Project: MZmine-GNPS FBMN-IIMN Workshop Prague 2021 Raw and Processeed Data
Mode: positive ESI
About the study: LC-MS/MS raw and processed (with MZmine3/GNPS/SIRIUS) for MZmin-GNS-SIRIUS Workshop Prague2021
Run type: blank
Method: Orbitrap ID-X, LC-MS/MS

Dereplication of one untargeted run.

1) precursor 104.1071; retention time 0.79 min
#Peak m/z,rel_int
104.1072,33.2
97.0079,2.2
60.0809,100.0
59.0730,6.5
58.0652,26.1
[M]+ of C5H14NO: Choline, C[N+](C)(C)CCO.
Candidates for C5H14NO [M]+, with the chance of each: 93% Choline, C[N+](C)(C)CCO; 7% other
Peak assignments: 104.1072: C5H14NO+ (precursor); 60.0809: C3H10N+ protonated trimethylamine; 58.0652: C3H8N+ dimethyliminium

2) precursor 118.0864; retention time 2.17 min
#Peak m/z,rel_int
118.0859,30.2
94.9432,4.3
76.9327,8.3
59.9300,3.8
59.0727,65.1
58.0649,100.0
Composition C5H12NO2+; not identified further. Class: Carboxylic acids and derivatives.
Peak assignments: 118.0859: C5H12NO2+ (precursor); 58.0649: C3H8N+ (loss of C2H4O2)

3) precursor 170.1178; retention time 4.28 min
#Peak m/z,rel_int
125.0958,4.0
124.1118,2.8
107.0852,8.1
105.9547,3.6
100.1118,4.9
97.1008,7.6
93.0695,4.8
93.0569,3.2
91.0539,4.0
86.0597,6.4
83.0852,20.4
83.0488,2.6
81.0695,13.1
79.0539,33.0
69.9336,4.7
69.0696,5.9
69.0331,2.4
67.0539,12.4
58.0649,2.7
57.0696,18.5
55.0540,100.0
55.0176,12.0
Composition C9H16NO2+; not identified further.
Peak assignments: 107.0852: C8H11+ (loss of CH5NO2); 100.1118: C6H14N+ (loss of C3H2O2); 97.1008: C7H13+ (loss of C2H3NO2); 93.0695: C7H9+ (loss of C2H7NO2); 86.0597: C4H8NO+ (loss of C5H8O); 83.0852: C6H11+ (loss of C3H5NO2); 81.0695: C6H9+ (loss of C3H7NO2); 79.0539: C6H7+ (loss of C3H9NO2); 69.0696: C5H9+ (loss of C4H7NO2); 67.0539: C5H7+ (loss of C4H9NO2); 57.0696: C4H9+ (loss of C5H7NO2); 55.0540: C4H7+ (loss of C5H9NO2); 55.0176: C3H3O+ (loss of C6H13NO)

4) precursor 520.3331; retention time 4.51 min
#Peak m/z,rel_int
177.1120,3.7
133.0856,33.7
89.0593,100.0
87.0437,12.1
[M+NH4]+ of C22H46O12: undecaethylene glycol, OCCOCCOCCOCCOCCOCCOCCOCCOCCOCCOCCO. Class: Organooxygen compounds.
Candidates for C22H46O12 [M+NH4]+, with the chance of each: 96% undecaethylene glycol, OCCOCCOCCOCCOCCOCCOCCOCCOCCOCCOCCO; 4% other
Peak assignments: 133.0856: C6H13O3+; 89.0593: C4H9O2+; 87.0437: C4H7O2+

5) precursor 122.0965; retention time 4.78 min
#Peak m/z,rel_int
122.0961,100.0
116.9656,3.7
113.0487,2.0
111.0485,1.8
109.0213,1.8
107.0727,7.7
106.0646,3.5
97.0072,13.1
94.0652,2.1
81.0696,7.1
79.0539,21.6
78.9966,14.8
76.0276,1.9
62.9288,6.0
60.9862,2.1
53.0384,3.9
Composition C8H12N+; not identified further. Class: Pyridines and derivatives.
Peak assignments: 122.0961: C8H12N+ (precursor); 107.0727: C7H9N+•; 106.0646: C7H8N+ (loss of CH4); 94.0652: C6H8N+ (loss of C2H4); 81.0696: C6H9+ (loss of C2H3N); 79.0539: C6H7+ (loss of C2H5N); 53.0384: C4H5+ (loss of C4H7N)

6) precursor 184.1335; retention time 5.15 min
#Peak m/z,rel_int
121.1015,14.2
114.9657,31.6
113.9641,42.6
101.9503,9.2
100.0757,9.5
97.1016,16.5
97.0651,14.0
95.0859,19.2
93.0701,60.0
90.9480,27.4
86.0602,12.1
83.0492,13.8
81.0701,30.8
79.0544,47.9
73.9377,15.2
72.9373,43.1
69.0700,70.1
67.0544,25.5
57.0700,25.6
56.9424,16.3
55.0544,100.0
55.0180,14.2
Composition C10H18NO2+; not identified further.
Peak assignments: 121.1015: C9H13+ (loss of CH5NO2); 100.0757: C5H10NO+ (loss of C5H8O); 97.1016: C7H13+ (loss of C3H5NO2); 97.0651: C6H9O+ (loss of C4H9NO); 95.0859: C7H11+ (loss of C3H7NO2); 93.0701: C7H9+ (loss of C3H9NO2); 86.0602: C4H8NO+ (loss of C6H10O); 83.0492: C5H7O+ (loss of C5H11NO); 81.0701: C6H9+ (loss of C4H9NO2); 79.0544: C6H7+ (loss of C4H11NO2); 69.0700: C5H9+ (loss of C5H9NO2); 67.0544: C5H7+ (loss of C5H11NO2); 57.0700: C4H9+ (loss of C6H9NO2); 55.0544: C4H7+ (loss of C6H11NO2); 55.0180: C3H3O+ (loss of C7H15NO)

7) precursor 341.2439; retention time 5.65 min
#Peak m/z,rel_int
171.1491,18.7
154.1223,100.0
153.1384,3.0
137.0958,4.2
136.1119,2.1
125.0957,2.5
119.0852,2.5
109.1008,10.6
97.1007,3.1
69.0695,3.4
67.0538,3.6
Ion C18H33N2O4+, likely [M+H]+ of C18H32N2O4; structure open.
Peak assignments: 171.1491: C9H19N2O+ (loss of C9H14O3); 154.1223: C9H16NO+ (loss of C9H17NO3); 137.0958: C9H13O+; 109.1008: C8H13+

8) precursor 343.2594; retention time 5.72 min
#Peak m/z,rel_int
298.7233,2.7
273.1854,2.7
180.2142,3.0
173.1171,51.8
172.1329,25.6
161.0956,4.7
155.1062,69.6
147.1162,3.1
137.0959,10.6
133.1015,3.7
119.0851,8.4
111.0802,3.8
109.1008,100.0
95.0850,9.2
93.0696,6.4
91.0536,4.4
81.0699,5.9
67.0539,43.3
Ion formula probably C18H35N2O4+.
Candidates for C9H17NO2 [2M+H]+, with the chance of each: 30% 9-oxononanamide, NC(=O)CCCCCCCC=O; 70% other
Peak assignments: 173.1171: C9H17O3+ (loss of C9H18N2O); 172.1329: C9H18NO2+ (loss of C9H17NO2); 161.0956: C11H13O+ (loss of C7H22N2O3); 155.1062: C9H15O2+ (loss of C9H20N2O2); 137.0959: C9H13O+; 119.0851: C9H11+; 109.1008: C8H13+; 95.0850: C7H11+; 93.0696: C7H9+; 91.0536: C7H7+; 81.0699: C6H9+; 67.0539: C5H7+

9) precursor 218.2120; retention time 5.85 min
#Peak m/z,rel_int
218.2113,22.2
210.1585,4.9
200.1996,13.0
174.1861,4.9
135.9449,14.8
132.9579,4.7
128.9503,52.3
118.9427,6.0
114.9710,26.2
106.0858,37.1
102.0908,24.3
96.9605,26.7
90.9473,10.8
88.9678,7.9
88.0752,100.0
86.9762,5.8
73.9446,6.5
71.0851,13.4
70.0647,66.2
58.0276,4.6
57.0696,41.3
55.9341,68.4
Composition C12H28NO2+; not identified further.
Candidates, with the chance of each: 34% 2-[2-hydroxyethyl(octyl)amino]ethanol, CCCCCCCCN(CCO)CCO as [M+H]+; 25% Dodecanoic acid, CCCCCCCCCCCC(=O)O as [M+NH4]+; 41% other
Peak assignments: 218.2113: C12H28NO2+ (precursor); 200.1996: C12H26NO+ (loss of H2O); 106.0858: C4H12NO2+ (loss of C8H16); 102.0908: C5H12NO+ (loss of C7H16O); 88.0752: C4H10NO+ (loss of C8H18O); 71.0851: C5H11+ (loss of C7H17NO2); 70.0647: C4H8N+ (loss of C8H20O2); 58.0276: C2H4NO+ (loss of C10H24O); 57.0696: C4H9+ (loss of C8H19NO2)

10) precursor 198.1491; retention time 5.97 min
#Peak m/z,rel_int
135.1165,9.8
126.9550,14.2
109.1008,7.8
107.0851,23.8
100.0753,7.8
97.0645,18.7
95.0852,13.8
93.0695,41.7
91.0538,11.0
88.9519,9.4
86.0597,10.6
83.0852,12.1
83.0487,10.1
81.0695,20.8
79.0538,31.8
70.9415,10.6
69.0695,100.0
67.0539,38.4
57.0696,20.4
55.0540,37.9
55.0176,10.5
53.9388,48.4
Composition C11H20NO2+; not identified further.
Peak assignments: 135.1165: C10H15+ (loss of CH5NO2); 109.1008: C8H13+ (loss of C3H7NO2); 107.0851: C8H11+ (loss of C3H9NO2); 100.0753: C5H10NO+ (loss of C6H10O); 97.0645: C6H9O+ (loss of C5H11NO); 95.0852: C7H11+ (loss of C4H9NO2); 93.0695: C7H9+ (loss of C4H11NO2); 91.0538: C7H7+ (loss of C4H13NO2); 86.0597: C4H8NO+ (loss of C7H12O); 83.0852: C6H11+ (loss of C5H9NO2); 83.0487: C5H7O+ (loss of C6H13NO); 81.0695: C6H9+ (loss of C5H11NO2); 79.0538: C6H7+ (loss of C5H13NO2); 69.0695: C5H9+ (loss of C6H11NO2); 67.0539: C5H7+ (loss of C6H13NO2); 57.0696: C4H9+ (loss of C7H11NO2); 55.0540: C4H7+ (loss of C7H13NO2); 55.0176: C3H3O+ (loss of C8H17NO)

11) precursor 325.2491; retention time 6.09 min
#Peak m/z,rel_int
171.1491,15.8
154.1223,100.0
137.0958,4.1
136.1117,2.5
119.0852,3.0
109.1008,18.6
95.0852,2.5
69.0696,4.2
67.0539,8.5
Ion C18H33N2O3+, likely [M+H]+ of C18H32N2O3; structure open.
Peak assignments: 171.1491: C9H19N2O+ (loss of C9H14O2); 154.1223: C9H16NO+ (loss of C9H17NO2); 137.0958: C9H13O+ (loss of C9H20N2O2); 109.1008: C8H13+; 69.0696: C5H9+; 67.0539: C5H7+

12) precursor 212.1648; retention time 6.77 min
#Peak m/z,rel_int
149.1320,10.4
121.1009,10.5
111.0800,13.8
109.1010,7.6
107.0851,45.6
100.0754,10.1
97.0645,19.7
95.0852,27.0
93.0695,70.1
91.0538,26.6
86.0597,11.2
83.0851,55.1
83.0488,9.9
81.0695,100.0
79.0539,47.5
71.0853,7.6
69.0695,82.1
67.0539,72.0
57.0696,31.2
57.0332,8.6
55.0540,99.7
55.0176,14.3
Composition C12H22NO2+; not identified further.
Peak assignments: 149.1320: C11H17+ (loss of CH5NO2); 121.1009: C9H13+ (loss of C3H9NO2); 111.0800: C7H11O+ (loss of C5H11NO); 109.1010: C8H13+ (loss of C4H9NO2); 107.0851: C8H11+ (loss of C4H11NO2); 100.0754: C5H10NO+ (loss of C7H12O); 97.0645: C6H9O+ (loss of C6H13NO); 95.0852: C7H11+ (loss of C5H11NO2); 93.0695: C7H9+ (loss of C5H13NO2); 91.0538: C7H7+ (loss of C5H15NO2); 86.0597: C4H8NO+ (loss of C8H14O); 83.0851: C6H11+ (loss of C6H11NO2); 83.0488: C5H7O+ (loss of C7H15NO); 81.0695: C6H9+ (loss of C6H13NO2); 79.0539: C6H7+ (loss of C6H15NO2); 71.0853: C5H11+ (loss of C7H11NO2); 69.0695: C5H9+ (loss of C7H13NO2); 67.0539: C5H7+ (loss of C7H15NO2); 57.0696: C4H9+ (loss of C8H13NO2); 57.0332: C3H5O+ (loss of C9H17NO); 55.0540: C4H7+ (loss of C8H15NO2); 55.0176: C3H3O+ (loss of C9H19NO)

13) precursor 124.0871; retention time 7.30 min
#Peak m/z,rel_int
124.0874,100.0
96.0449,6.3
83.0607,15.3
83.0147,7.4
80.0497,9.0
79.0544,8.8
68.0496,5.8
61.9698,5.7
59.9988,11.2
Composition C6H10N3+; not identified further.
Peak assignments: 124.0874: C6H10N3+ (precursor); 83.0607: C4H7N2+ (loss of C2H3N); 80.0497: C5H6N+ (loss of CH4N2); 68.0496: C4H6N+ (loss of C2H4N2)

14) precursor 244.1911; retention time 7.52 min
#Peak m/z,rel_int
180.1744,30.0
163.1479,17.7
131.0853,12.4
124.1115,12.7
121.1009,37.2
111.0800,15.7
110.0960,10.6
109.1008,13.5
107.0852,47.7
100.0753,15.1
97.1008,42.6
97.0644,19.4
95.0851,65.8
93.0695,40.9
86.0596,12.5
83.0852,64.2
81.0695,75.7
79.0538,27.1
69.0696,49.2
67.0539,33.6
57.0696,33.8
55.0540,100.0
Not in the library, but it fragments like Brassylic acid (O=C(O)CCCCCCCCCCCC(=O)O) offset by -0.9840 = +HN -O. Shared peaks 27, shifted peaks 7. Likely C13H25NO3, observed as [M+H]+. Suggests O replaced by NH (such as acid to amide). The scaffold is a hypothesis.
Peak assignments: 180.1744: C12H22N+ (loss of CH2O2 + H2O); 163.1479: C12H19+ (loss of CH7NO3); 131.0853: C10H11+ (loss of C3H15NO3); 124.1115: C8H14N+ (loss of C5H12O3); 121.1009: C9H13+ (loss of C4H13NO3); 111.0800: C7H11O+ (loss of C6H15NO2); 110.0960: C7H12N+ (loss of C6H14O3); 109.1008: C8H13+ (loss of C5H13NO3); 107.0852: C8H11+ (loss of C5H15NO3); 100.0753: C5H10NO+ (loss of C8H16O2); 97.1008: C7H13+ (loss of C6H13NO3); 97.0644: C6H9O+ (loss of C7H17NO2); 95.0851: C7H11+ (loss of C6H15NO3); 93.0695: C7H9+ (loss of C6H17NO3); 83.0852: C6H11+ (loss of C7H15NO3); 81.0695: C6H9+ (loss of C7H17NO3); 79.0538: C6H7+ (loss of C7H19NO3); 69.0696: C5H9+ (loss of C8H17NO3); 67.0539: C5H7+ (loss of C8H19NO3); 57.0696: C4H9+ (loss of C9H17NO3); 55.0540: C4H7+ (loss of C9H19NO3)

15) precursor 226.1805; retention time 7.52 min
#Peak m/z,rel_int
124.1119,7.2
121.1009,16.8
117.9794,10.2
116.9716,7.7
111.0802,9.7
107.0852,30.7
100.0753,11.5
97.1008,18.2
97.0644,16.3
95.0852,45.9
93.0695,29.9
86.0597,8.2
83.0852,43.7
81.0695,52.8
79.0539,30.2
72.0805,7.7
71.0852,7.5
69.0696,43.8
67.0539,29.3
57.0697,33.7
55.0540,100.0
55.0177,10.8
Composition C13H24NO2+; not identified further.
Peak assignments: 124.1119: C8H14N+ (loss of C5H10O2); 121.1009: C9H13+ (loss of C4H11NO2); 111.0802: C7H11O+ (loss of C6H13NO); 107.0852: C8H11+ (loss of C5H13NO2); 100.0753: C5H10NO+ (loss of C8H14O); 97.1008: C7H13+ (loss of C6H11NO2); 97.0644: C6H9O+ (loss of C7H15NO); 95.0852: C7H11+ (loss of C6H13NO2); 93.0695: C7H9+ (loss of C6H15NO2); 86.0597: C4H8NO+ (loss of C9H16O); 83.0852: C6H11+ (loss of C7H13NO2); 81.0695: C6H9+ (loss of C7H15NO2); 79.0539: C6H7+ (loss of C7H17NO2); 72.0805: C4H10N+ (loss of C9H14O2); 71.0852: C5H11+ (loss of C8H13NO2); 69.0696: C5H9+ (loss of C8H15NO2); 67.0539: C5H7+ (loss of C8H17NO2); 57.0697: C4H9+ (loss of C9H15NO2); 55.0540: C4H7+ (loss of C9H17NO2); 55.0177: C3H3O+ (loss of C10H21NO)

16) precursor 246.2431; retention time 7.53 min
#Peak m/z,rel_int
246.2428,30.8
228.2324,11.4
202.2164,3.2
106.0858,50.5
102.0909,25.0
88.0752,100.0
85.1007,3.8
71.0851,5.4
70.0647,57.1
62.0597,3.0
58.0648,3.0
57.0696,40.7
Composition C14H32NO2+; not identified further.
Peak assignments: 246.2428: C14H32NO2+ (precursor); 228.2324: C14H30NO+ (loss of H2O); 71.0851: C5H11+ (loss of C9H21NO2); 57.0696: C4H9+ (loss of C10H23NO2)

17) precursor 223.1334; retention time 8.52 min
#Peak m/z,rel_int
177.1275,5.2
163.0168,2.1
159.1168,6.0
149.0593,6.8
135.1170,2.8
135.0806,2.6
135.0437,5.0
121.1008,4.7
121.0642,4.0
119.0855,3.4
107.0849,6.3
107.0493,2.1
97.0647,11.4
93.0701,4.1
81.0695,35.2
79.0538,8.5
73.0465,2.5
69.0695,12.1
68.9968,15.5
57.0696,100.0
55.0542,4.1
Composition C13H19O3+; not identified further.
Peak assignments: 177.1275: C12H17O+ (loss of CH2O2); 159.1168: C12H15+ (loss of CH2O2 + H2O); 149.0593: C9H9O2+ (loss of C4H10O); 135.0437: C8H7O2+ (loss of C5H12O); 121.1008: C9H13+ (loss of C4H6O3); 107.0849: C8H11+ (loss of C5H8O3); 97.0647: C6H9O+ (loss of C7H10O2); 93.0701: C7H9+ (loss of C6H10O3); 81.0695: C6H9+ (loss of C7H10O3); 79.0538: C6H7+ (loss of C7H12O3); 69.0695: C5H9+ (loss of C8H10O3); 68.9968: C3HO2+ (loss of C10H18O); 57.0696: C4H9+ (loss of C9H10O3); 55.0542: C4H7+ (loss of C9H12O3)

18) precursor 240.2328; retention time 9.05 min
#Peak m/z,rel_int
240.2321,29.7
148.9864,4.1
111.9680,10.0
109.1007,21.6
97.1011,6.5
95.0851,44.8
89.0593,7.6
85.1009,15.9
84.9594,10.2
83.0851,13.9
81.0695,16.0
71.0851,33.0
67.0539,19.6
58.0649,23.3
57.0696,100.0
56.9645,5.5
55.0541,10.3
Composition C15H30NO+; not identified further.
Peak assignments: 240.2321: C15H30NO+ (precursor); 109.1007: C8H13+ (loss of C7H17NO); 97.1011: C7H13+ (loss of C8H17NO); 95.0851: C7H11+ (loss of C8H19NO); 85.1009: C6H13+ (loss of C9H17NO); 83.0851: C6H11+ (loss of C9H19NO); 81.0695: C6H9+ (loss of C9H21NO); 71.0851: C5H11+ (loss of C10H19NO); 67.0539: C5H7+ (loss of C10H23NO); 58.0649: C3H8N+ (loss of C12H22O); 57.0696: C4H9+ (loss of C11H21NO); 55.0541: C4H7+ (loss of C11H23NO)

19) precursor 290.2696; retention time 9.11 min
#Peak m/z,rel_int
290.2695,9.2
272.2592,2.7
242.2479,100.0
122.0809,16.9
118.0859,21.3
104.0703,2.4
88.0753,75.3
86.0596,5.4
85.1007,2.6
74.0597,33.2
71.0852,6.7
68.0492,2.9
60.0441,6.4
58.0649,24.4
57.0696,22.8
Ion C16H36NO3+, likely [M+H]+ of C16H35NO3; structure open. Class: Organonitrogen compounds.
Candidates for C16H35NO3 [M+H]+, with the chance of each: 49% N,N-bis(2-hydroxyethyl)dodecan-1-amine oxide, CCCCCCCCCCCC[N+]([O-])(CCO)CCO; 51% other
Peak assignments: 290.2695: C16H36NO3+ (precursor); 242.2479: C15H32NO+ (loss of CH4O2); 122.0809: C4H12NO3+ (loss of C12H24); 118.0859: C5H12NO2+ (loss of C11H24O); 88.0753: C4H10NO+; 86.0596: C4H8NO+; 74.0597: C3H8NO+; 71.0852: C5H11+; 60.0441: C2H6NO+; 58.0649: C3H8N+; 57.0696: C4H9+

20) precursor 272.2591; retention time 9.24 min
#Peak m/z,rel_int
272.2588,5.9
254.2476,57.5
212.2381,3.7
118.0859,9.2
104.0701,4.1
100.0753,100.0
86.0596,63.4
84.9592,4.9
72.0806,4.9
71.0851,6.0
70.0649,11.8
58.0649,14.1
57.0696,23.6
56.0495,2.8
Composition C16H34NO2+; not identified further.
Peak assignments: 272.2588: C16H34NO2+ (precursor); 254.2476: C16H32NO+ (loss of H2O); 118.0859: C5H12NO2+ (loss of C11H22); 104.0701: C4H10NO2+ (loss of C12H24); 100.0753: C5H10NO+ (loss of C11H24O); 86.0596: C4H8NO+ (loss of C12H26O); 72.0806: C4H10N+; 71.0851: C5H11+; 70.0649: C4H8N+; 58.0649: C3H8N+; 57.0696: C4H9+

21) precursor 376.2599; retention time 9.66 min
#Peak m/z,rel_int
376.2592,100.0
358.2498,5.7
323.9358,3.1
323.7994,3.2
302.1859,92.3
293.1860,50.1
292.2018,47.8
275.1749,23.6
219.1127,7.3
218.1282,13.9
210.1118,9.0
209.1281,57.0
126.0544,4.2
Composition C21H34N3O3+; not identified further. Class: Benzene and substituted derivatives.
Peak assignments: 376.2592: C21H34N3O3+ (precursor); 302.1859: C17H24N3O2+ (loss of C4H10O); 293.1860: C16H25N2O3+ (loss of C5H9N); 292.2018: C16H26N3O2+ (loss of C5H8O); 275.1749: C16H23N2O2+ (loss of C5H11NO); 219.1127: C12H15N2O2+ (loss of C9H19NO); 218.1282: C12H16N3O+ (loss of C9H18O2); 210.1118: C11H16NO3+ (loss of C10H18N2); 209.1281: C11H17N2O2+ (loss of C10H17NO); 126.0544: C6H8NO2+

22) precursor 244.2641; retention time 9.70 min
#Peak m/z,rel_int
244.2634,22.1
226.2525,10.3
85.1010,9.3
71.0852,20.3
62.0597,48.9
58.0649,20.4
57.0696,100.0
Ion C15H34NO+, likely [M+H]+ of C15H33NO; structure open.
Candidates for C15H33NO [M+H]+, with the chance of each: 15% 2-(tridecan-2-ylamino)ethanol, CCCCCCCCCCCC(C)NCCO; 85% other
Peak assignments: 244.2634: C15H34NO+ (precursor); 226.2525: C15H32N+ (loss of H2O); 85.1010: C6H13+ (loss of C9H21NO); 71.0852: C5H11+ (loss of C10H23NO); 62.0597: C2H8NO+ (loss of C13H26); 58.0649: C3H8N+ (loss of C12H26O); 57.0696: C4H9+ (loss of C11H25NO)

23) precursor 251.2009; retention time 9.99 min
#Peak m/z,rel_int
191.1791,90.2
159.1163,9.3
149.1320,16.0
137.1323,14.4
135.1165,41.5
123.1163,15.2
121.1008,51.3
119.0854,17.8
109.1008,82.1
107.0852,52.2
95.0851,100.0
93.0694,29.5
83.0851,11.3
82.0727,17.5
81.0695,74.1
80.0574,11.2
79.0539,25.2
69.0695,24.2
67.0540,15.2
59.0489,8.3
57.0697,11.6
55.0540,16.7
Composition C16H27O2+; not identified further.
Peak assignments: 191.1791: C14H23+ (loss of C2H4O2); 149.1320: C11H17+ (loss of C5H10O2); 137.1323: C10H17+ (loss of C6H10O2); 135.1165: C10H15+ (loss of C6H12O2); 123.1163: C9H15+ (loss of C7H12O2); 121.1008: C9H13+ (loss of C7H14O2); 119.0854: C9H11+ (loss of C7H16O2); 109.1008: C8H13+ (loss of C8H14O2); 107.0852: C8H11+ (loss of C8H16O2); 95.0851: C7H11+ (loss of C9H16O2); 93.0694: C7H9+ (loss of C9H18O2); 83.0851: C6H11+ (loss of C10H16O2); 81.0695: C6H9+ (loss of C10H18O2); 79.0539: C6H7+ (loss of C10H20O2); 69.0695: C5H9+ (loss of C11H18O2); 67.0540: C5H7+ (loss of C11H20O2); 59.0489: C3H7O+ (loss of C13H20O); 57.0697: C4H9+ (loss of C12H18O2); 55.0540: C4H7+ (loss of C12H20O2)

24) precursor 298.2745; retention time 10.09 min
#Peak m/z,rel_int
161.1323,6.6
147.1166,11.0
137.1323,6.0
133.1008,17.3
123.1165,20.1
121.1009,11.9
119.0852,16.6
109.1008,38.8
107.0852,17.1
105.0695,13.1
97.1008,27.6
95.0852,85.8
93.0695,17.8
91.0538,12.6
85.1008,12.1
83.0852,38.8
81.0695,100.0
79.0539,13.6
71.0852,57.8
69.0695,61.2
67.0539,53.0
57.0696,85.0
Composition C18H36NO2+; not identified further.
Peak assignments: 161.1323: C12H17+ (loss of C6H19NO2); 147.1166: C11H15+ (loss of C7H21NO2); 137.1323: C10H17+ (loss of C8H19NO2); 133.1008: C10H13+ (loss of C8H23NO2); 123.1165: C9H15+ (loss of C9H21NO2); 121.1009: C9H13+ (loss of C9H23NO2); 119.0852: C9H11+ (loss of C9H25NO2); 109.1008: C8H13+ (loss of C10H23NO2); 107.0852: C8H11+ (loss of C10H25NO2); 105.0695: C8H9+ (loss of C10H27NO2); 97.1008: C7H13+; 95.0852: C7H11+; 93.0695: C7H9+; 91.0538: C7H7+; 85.1008: C6H13+; 83.0852: C6H11+; 81.0695: C6H9+; 79.0539: C6H7+; 71.0852: C5H11+; 69.0695: C5H9+; 67.0539: C5H7+; 57.0696: C4H9+

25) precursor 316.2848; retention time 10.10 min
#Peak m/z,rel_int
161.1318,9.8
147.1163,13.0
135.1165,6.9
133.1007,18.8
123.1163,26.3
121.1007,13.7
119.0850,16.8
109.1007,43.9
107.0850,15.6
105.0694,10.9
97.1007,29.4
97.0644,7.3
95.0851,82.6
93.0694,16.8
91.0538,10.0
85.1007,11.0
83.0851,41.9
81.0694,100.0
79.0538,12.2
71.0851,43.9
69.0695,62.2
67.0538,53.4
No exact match. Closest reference: Chaulmoogric Acid, O=C(O)CCCCCCCCCCCCC1C=CCC1 ([M+NH4]+ 298.2741), shifted by +18.0106 (+H2O). (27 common, 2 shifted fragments) That gives C18H38NO3+. Treat the relationship as a lead only.
Peak assignments: 147.1163: C11H15+ (loss of C7H23NO3); 135.1165: C10H15+ (loss of C8H23NO3); 133.1007: C10H13+ (loss of C8H25NO3); 123.1163: C9H15+ (loss of C9H23NO3); 121.1007: C9H13+ (loss of C9H25NO3); 119.0850: C9H11+ (loss of C9H27NO3); 109.1007: C8H13+; 107.0850: C8H11+; 105.0694: C8H9+; 97.1007: C7H13+; 97.0644: C6H9O+; 95.0851: C7H11+; 93.0694: C7H9+; 91.0538: C7H7+; 83.0851: C6H11+; 81.0694: C6H9+; 79.0538: C6H7+; 71.0851: C5H11+; 69.0695: C5H9+; 67.0538: C5H7+
